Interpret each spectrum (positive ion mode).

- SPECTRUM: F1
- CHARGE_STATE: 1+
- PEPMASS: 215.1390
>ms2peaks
70.0654 100 (C4H8N+)
72.0811 3
84.0810 2
169.1346 2
185.9010 8
187.9159 3
188.9246 12
196.9282 3
203.9123 4
205.9280 4
215.1407 16 (C10H19N2O3+ precursor)
Result: Likely formula C10H18N2O3 ([M+H]+, ion C10H19N2O3+). It comes off at 25 s.
Chance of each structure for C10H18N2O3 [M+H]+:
H-Pro-Val-OH, CC(C)C(NC(=O)C1CCCN1)C(=O)O 0.13
none of these 0.87

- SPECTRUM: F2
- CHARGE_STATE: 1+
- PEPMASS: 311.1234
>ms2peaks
70.0654 71
84.0446 31 (C4H6NO+)
123.0443 22 (C7H7O2+)
123.8654 6
126.0552 8
130.0503 8 (C5H8NO3+)
136.0758 90 (C8H10NO+)
147.0448 8 (C9H7O2+)
165.0547 100 (C9H9O3+)
182.0815 89 (C9H12NO3+)
202.0866 8 (C12H12NO2+)
213.1236 83
214.1268 23
311.1221 8 (C14H19N2O6+ precursor)
Result: Level 3: C14H18N2O6 | [M+H]+ | Glutamyltyrosine or isomer | NC(CCC(O)=NC(Cc1ccc(O)cc1)C(=O)O)C(=O)O. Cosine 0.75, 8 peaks. It comes off at 30 s.

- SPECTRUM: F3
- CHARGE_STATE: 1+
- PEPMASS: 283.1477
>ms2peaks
70.0655 5 (C4H8N+)
84.9838 3
95.9946 4
193.0973 77 (C10H13N2O2+ (loss of C4H10S))
194.1050 8
250.1680 82 (C14H22N2O2+•)
266.1234 4
267.0193 3
283.1471 100 (C14H23N2O2S+ precursor)
Result: Level 4: C14H22N2O2S | [M+H]+. It comes off at 171 s.

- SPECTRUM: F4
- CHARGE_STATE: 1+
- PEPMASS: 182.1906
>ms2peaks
55.0548 2 (C4H7+)
83.0857 12 (C6H11+ (loss of C6H13N))
89.9393 1
100.1121 18 (C6H14N+ (loss of C6H10))
113.9634 1
116.9727 1
117.9751 1
118.9676 8
140.9513 6
141.9838 2
144.0107 1
150.9571 1
176.9802 2
182.1905 100 (C12H24N+ precursor)
Result: The ion is C12H24N+. Likely class: Organonitrogen compounds. It comes off at 173 s.

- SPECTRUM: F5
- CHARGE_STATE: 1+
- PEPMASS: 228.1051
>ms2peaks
97.1009 6 (C7H13+)
109.9128 5
123.1291 6
124.1124 31 (C8H14N+)
126.0369 6 (C6H8NS+)
161.9991 6
172.0427 14 (C7H10NO2S+ (loss of C4H8))
182.1003 11 (C10H16NS+ (loss of CH2O2))
228.1051 100 (C11H18NO2S+ precursor)
Result: The ion is C11H18NO2S+. It comes off at 227 s.

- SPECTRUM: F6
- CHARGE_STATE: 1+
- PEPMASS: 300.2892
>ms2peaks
56.0500 10 (C3H6N+)
67.0546 9 (C5H7+)
71.0860 6 (C5H11+)
81.0700 9 (C6H9+)
83.0858 6 (C6H11+)
95.0859 6 (C7H11+)
225.8874 8
235.8715 6
235.8949 15
252.2686 18 (C17H34N+ (loss of CH4O2))
253.8812 7
264.2697 6 (C18H34N+ (loss of 2 H2O))
282.2791 100 (C18H36NO+ (loss of H2O))
283.2824 7
Result: Likely formula C18H37NO2 ([M+H]+, ion C18H38NO2+). It comes off at 352 s.

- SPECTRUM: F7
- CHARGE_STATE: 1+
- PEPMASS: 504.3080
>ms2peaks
62.0605 69 (C2H8NO+)
67.0546 23 (C5H7+)
79.0544 8 (C6H7+)
81.0700 21 (C6H9+)
88.0395 57 (C3H6NO2+)
93.0700 26 (C7H9+)
95.0857 25 (C7H11+)
104.1070 7 (C5H14NO+)
105.0698 10 (C8H9+)
107.0854 8 (C8H11+)
121.1013 11 (C9H13+)
155.0105 21 (C3H8O5P+)
363.2888 100 (C23H39O3+)
364.2932 9
Result: The ion is C25H47NO7P+. It comes off at 373 s.

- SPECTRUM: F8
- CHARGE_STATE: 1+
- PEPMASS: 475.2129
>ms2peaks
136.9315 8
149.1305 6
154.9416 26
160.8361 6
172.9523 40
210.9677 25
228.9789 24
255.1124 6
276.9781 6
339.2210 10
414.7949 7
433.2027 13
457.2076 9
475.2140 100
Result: Not annotated. It comes off at 381 s.

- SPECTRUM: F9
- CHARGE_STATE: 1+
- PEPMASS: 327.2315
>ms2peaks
91.0543 10 (C7H7+)
93.0700 11 (C7H9+)
95.0160 12
95.0857 10 (C7H11+)
117.0700 28 (C9H9+)
119.0853 12 (C9H11+)
131.0858 11 (C10H11+)
143.0854 11 (C11H11+)
145.1010 9 (C11H13+)
147.1167 9 (C11H15+)
173.1320 8 (C13H17+)
263.8898 11
267.2108 8 (C20H27+ (loss of C2H4O2))
327.2323 100 (C22H31O2+ precursor)
Result: The ion is C22H31O2+. It comes off at 383 s.

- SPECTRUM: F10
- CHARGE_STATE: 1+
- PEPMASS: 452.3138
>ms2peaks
82.0231 4
84.0808 9 (C5H10N+)
88.0069 3
155.0106 6 (C3H8O5P+)
165.0117 5
280.2995 100 (C19H38N+)
298.3107 45 (C19H40NO+)
378.2744 5
380.3572 4
396.3160 4
434.3039 8
435.0936 4
452.3156 15 (C22H47NO6P+ precursor)
Result: Level 3: C22H46NO6P | [M+H]+ | LPE O-17:1 or isomer. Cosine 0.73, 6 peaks. It comes off at 400 s.

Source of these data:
Sample origin: Mus musculus
Mass spectrometer: Q Exactive
Sample metadata: sex: female; extract: methanol-water (1:1); material: vagina; method: C18 reverse phase, positive ESI, Q Exactive
Project: ABX 3D Mouse Plates 17-21
